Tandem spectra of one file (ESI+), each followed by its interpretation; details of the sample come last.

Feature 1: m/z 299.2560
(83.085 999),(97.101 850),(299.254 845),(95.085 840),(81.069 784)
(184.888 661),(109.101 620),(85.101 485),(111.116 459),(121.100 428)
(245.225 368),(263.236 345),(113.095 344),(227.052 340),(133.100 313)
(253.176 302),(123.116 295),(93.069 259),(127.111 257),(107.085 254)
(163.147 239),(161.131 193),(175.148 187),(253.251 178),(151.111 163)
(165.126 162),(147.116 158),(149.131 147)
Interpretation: The ion is C18H35O3+. RT 10.6 min.
Peaks:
- m/z 81.069 C6H9+
- m/z 83.085 C6H11+
- m/z 85.101 C6H13+
- m/z 93.069 C7H9+
- m/z 95.085 C7H11+
- m/z 97.101 C7H13+
- m/z 107.085 C8H11+
- m/z 109.101 C8H13+
- m/z 111.116 C8H15+
- m/z 113.095 C7H13O+
- m/z 121.100 C9H13+
- m/z 123.116 C9H15+
- m/z 127.111 C8H15O+
- m/z 133.100 C10H13+
- m/z 147.116 C11H15+
- m/z 149.131 C11H17+
- m/z 151.111 C10H15O+
- m/z 161.131 C12H17+
- m/z 163.147 C12H19+
- m/z 245.225 C18H29+ loss of 3 H2O
- m/z 253.251 C17H33O+ loss of CH2O2
- m/z 263.236 C18H31O+ loss of 2 H2O
- m/z 299.254 C18H35O3+ precursor

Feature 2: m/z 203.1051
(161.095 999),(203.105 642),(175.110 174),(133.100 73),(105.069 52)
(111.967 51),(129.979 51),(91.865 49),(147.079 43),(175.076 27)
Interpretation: The ion is C13H15O2+. RT 10.3 min.
Peaks:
- m/z 105.069 C8H9+ loss of C5H6O2
- m/z 133.100 C10H13+ loss of C3H2O2
- m/z 147.079 C10H11O+ loss of C3H4O
- m/z 161.095 C11H13O+ loss of C2H2O
- m/z 175.110 C12H15O+ loss of CO
- m/z 203.105 C13H15O2+ precursor

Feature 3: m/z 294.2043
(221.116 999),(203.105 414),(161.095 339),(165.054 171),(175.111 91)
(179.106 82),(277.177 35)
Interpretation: The ion is C17H28NO3+. Class: Benzene and substituted derivatives. RT 10.3 min.
Peaks:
- m/z 161.095 C11H13O+
- m/z 165.054 C9H9O3+
- m/z 175.111 C12H15O+
- m/z 179.106 C11H15O2+
- m/z 221.116 C13H17O3+ loss of C4H11N

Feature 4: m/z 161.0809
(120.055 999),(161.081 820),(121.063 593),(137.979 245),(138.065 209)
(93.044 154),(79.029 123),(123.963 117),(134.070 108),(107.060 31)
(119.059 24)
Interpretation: The ion is C8H9N4+. RT 11.2 min.
Peaks:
- m/z 79.029 C4H3N2+ loss of C4H6N2
- m/z 93.044 C5H5N2+ loss of C3H4N2
- m/z 120.055 C6H6N3+ loss of C2H3N
- m/z 121.063 C6H7N3+•
- m/z 134.070 C7H8N3+ loss of HCN
- m/z 161.081 C8H9N4+ precursor

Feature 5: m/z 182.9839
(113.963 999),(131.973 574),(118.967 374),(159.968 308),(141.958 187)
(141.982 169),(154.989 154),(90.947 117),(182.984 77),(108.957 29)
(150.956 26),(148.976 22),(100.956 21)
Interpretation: Unknown. RT 10.4 min.

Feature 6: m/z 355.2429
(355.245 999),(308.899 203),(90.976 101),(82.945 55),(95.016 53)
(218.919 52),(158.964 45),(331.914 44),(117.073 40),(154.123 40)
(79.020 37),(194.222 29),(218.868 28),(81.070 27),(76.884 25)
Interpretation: No confident match or formula. RT 10.5 min.

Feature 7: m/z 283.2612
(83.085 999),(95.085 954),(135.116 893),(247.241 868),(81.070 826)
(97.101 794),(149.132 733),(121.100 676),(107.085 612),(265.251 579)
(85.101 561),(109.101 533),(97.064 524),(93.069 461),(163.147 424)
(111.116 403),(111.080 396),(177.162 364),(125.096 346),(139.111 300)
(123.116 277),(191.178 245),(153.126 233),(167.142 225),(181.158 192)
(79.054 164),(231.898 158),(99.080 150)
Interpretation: The ion is C18H35O2+. RT 10.5 min.
Peaks:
- m/z 79.054 C6H7+
- m/z 81.070 C6H9+
- m/z 83.085 C6H11+
- m/z 85.101 C6H13+
- m/z 93.069 C7H9+
- m/z 95.085 C7H11+
- m/z 97.064 C6H9O+
- m/z 97.101 C7H13+
- m/z 99.080 C6H11O+
- m/z 107.085 C8H11+
- m/z 109.101 C8H13+
- m/z 111.080 C7H11O+
- m/z 111.116 C8H15+
- m/z 121.100 C9H13+
- m/z 123.116 C9H15+
- m/z 125.096 C8H13O+
- m/z 135.116 C10H15+
- m/z 139.111 C9H15O+
- m/z 149.132 C11H17+
- m/z 153.126 C10H17O+
- m/z 167.142 C11H19O+
- m/z 181.158 C12H21O+
- m/z 247.241 C18H31+ loss of 2 H2O
- m/z 265.251 C18H33O+ loss of H2O

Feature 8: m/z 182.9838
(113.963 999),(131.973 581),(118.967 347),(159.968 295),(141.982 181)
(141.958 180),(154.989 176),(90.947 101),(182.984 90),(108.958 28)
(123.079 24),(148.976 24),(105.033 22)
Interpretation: Not annotated. RT 10.5 min.

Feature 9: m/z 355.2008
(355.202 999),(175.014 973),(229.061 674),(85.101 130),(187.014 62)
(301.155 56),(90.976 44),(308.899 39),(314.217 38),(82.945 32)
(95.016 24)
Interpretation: C19H32O4P+; most likely C19H31O4P as [M+H]+. No structure assigned. Class: Organic phosphoric acids and derivatives. RT 10.6 min.
Peaks:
- m/z 85.101 C6H13+
- m/z 175.014 C6H8O4P+
- m/z 187.014 C7H8O4P+
- m/z 229.061 C10H14O4P+
- m/z 301.155 C15H26O4P+ loss of C4H6
- m/z 355.202 C19H32O4P+ precursor

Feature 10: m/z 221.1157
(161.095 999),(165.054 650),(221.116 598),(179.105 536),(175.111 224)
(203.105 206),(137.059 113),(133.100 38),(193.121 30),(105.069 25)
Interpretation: The ion is C13H17O3+. RT 10.3 min.
Peaks:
- m/z 137.059 C8H9O2+ loss of C5H8O
- m/z 161.095 C11H13O+ loss of C2H4O2
- m/z 165.054 C9H9O3+ loss of C4H8
- m/z 175.111 C12H15O+ loss of CH2O2
- m/z 179.105 C11H15O2+ loss of C2H2O
- m/z 203.105 C13H15O2+ loss of H2O
- m/z 221.116 C13H17O3+ precursor

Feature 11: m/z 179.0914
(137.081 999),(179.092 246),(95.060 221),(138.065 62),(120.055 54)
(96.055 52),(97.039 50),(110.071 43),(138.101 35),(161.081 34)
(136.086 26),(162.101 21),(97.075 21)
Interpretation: The ion is C8H11N4O+. RT 11.1 min.
Peaks:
- m/z 95.060 C5H7N2+ loss of C3H4N2O
- m/z 96.055 C4H6N3+ loss of C4H5NO
- m/z 97.039 C4H5N2O+ loss of C4H6N2
- m/z 110.071 C5H8N3+ loss of C3H3NO
- m/z 120.055 C6H6N3+ loss of C2H5NO
- m/z 137.081 C6H9N4+ loss of C2H2O
- m/z 138.065 C6H8N3O+ loss of C2H3N
- m/z 179.092 C8H11N4O+ precursor

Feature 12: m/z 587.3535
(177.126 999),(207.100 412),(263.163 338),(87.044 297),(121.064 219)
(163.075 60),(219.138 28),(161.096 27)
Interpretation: [M+H]+ of C34H50O8; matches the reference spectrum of Cc1cc(CCC(=O)OCCOCCOCCOC(=O)CCc2cc(C)c(O)c(C(C)(C)C)c2)cc(C(C)(C)C)c1O. RT 10.6 min.
Peaks:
- m/z 87.044 C4H7O2+
- m/z 121.064 C8H9O+
- m/z 163.075 C10H11O2+
- m/z 177.126 C12H17O+ (*Cc1cc(C)c(O)c(C(C)(C)C)c1)
- m/z 207.100 C12H15O3+
- m/z 263.163 C16H23O3+ (*CCOC(=O)CCc1cc(C)c(O)c(C(C)(C)C)c1)

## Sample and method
Mass spectrometer: Q Exactive
This injection: run type: blank
Dataset: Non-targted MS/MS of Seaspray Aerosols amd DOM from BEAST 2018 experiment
Keywords: DOM, Seaspray, Aerosol
